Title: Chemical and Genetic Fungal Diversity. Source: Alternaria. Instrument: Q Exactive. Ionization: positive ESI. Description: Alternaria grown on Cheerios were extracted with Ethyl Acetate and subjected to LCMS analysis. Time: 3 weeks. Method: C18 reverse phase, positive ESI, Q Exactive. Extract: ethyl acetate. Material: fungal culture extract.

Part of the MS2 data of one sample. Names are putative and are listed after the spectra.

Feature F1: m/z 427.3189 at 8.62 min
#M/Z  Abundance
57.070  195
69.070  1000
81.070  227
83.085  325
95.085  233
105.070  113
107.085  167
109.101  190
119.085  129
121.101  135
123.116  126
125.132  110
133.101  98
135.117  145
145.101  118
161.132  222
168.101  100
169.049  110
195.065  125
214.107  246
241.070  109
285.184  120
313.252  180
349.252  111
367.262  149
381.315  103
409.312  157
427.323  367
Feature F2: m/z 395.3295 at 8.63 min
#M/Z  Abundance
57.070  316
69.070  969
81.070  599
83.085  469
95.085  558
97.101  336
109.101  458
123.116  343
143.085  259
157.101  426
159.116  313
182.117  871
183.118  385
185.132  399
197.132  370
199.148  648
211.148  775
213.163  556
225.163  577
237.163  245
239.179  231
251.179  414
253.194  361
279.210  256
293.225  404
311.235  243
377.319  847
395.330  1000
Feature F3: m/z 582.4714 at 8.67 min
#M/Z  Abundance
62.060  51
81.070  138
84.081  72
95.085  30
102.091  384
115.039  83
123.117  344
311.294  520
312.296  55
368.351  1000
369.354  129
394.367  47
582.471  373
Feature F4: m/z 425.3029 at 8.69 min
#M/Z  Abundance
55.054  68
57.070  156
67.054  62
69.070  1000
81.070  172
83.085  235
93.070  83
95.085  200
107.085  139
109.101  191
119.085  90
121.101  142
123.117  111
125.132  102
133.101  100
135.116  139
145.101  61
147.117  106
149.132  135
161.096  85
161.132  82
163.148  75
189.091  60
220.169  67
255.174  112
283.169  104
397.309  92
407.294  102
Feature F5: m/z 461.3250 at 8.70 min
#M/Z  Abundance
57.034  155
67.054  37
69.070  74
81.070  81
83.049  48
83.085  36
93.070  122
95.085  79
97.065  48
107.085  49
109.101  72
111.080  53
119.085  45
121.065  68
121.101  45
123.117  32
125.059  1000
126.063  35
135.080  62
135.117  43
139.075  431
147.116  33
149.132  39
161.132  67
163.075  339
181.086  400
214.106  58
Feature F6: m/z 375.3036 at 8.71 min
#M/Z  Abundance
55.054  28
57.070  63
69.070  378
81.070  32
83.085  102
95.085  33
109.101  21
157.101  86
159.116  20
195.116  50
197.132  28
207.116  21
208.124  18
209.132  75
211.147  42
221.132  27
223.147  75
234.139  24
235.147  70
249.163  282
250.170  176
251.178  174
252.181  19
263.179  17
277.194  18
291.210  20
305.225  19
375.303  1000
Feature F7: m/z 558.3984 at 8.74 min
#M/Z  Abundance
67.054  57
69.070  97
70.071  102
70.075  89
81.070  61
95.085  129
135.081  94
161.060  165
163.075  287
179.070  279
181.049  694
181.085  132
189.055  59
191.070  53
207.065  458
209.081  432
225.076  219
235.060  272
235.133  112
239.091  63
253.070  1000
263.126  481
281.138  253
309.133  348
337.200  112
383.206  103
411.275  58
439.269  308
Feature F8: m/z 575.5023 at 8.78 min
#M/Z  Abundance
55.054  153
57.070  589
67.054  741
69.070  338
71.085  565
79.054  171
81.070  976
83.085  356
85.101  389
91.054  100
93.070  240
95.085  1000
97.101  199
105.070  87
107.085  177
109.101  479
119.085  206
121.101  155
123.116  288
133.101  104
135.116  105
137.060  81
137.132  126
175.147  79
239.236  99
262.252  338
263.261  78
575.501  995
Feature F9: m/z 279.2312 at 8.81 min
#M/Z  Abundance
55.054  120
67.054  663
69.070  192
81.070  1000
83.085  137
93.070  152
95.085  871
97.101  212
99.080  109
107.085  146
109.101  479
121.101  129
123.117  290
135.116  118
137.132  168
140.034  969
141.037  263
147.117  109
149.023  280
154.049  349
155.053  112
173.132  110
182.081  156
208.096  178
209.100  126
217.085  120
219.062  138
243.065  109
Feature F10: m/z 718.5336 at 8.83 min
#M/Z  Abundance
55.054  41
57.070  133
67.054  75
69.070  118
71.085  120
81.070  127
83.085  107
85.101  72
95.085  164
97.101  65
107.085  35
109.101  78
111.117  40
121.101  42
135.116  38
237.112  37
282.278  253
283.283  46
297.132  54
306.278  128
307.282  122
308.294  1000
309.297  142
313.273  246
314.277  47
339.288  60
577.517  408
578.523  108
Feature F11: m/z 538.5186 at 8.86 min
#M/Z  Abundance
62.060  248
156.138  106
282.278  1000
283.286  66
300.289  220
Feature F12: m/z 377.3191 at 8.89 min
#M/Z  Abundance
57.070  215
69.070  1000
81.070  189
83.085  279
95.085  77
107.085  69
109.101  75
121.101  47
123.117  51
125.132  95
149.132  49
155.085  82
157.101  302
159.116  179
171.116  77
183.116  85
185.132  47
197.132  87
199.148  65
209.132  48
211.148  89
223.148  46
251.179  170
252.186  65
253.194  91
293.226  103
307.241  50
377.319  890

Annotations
F1 (427.3189): Composition C28H43O3+; not identified further.
F2 (395.3295): Composition C28H43O+; not identified further.
F3 (582.4714): Composition C34H64NO6+; not identified further.
F4 (425.3029): Composition C28H41O3+; not identified further.
F5 (461.3250): Ion formula probably C28H45O5+. Another ion of the same compound would help confirm this.
F6 (375.3036): Composition C28H39+; not identified further.
F7 (558.3984): C30H56NO8+; most likely C30H52O8 as [M+NH4]+. No structure assigned.
F8 (575.5023): C37H67O4+; most likely C37H68O5 as [M+H-H2O]+. No structure assigned.
F9 (279.2312): Composition C18H31O2+; not identified further.
F10 (718.5336): PE 34:1, C39H76NO8P, [M+H]+; phosphatidylethanolamine by its class-specific fragments.
F11 (538.5186): C34H68NO3+; most likely C34H67NO3 as [M+H]+. No structure assigned.
Possible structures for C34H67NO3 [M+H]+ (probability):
2-(hexadecanoylamino)ethyl hexadecanoate, CCCCCCCCCCCCCCCC(=O)NCCOC(=O)CCCCCCCCCCCCCCC 0.15
N-hexadecanoyl-N-(2-hydroxyethyl)hexadecanamide, CCCCCCCCCCCCCCCC(=O)N(CCO)C(=O)CCCCCCCCCCCCCCC 0.15
2-(2-heptylnonanoylamino)ethyl 2-hexyldecanoate, CCCCCCCCC(CCCCCC)C(=O)OCCNC(=O)C(CCCCCCC)CCCCCCC 0.04
other 0.66
F12 (377.3191): Composition C28H41+; not identified further.
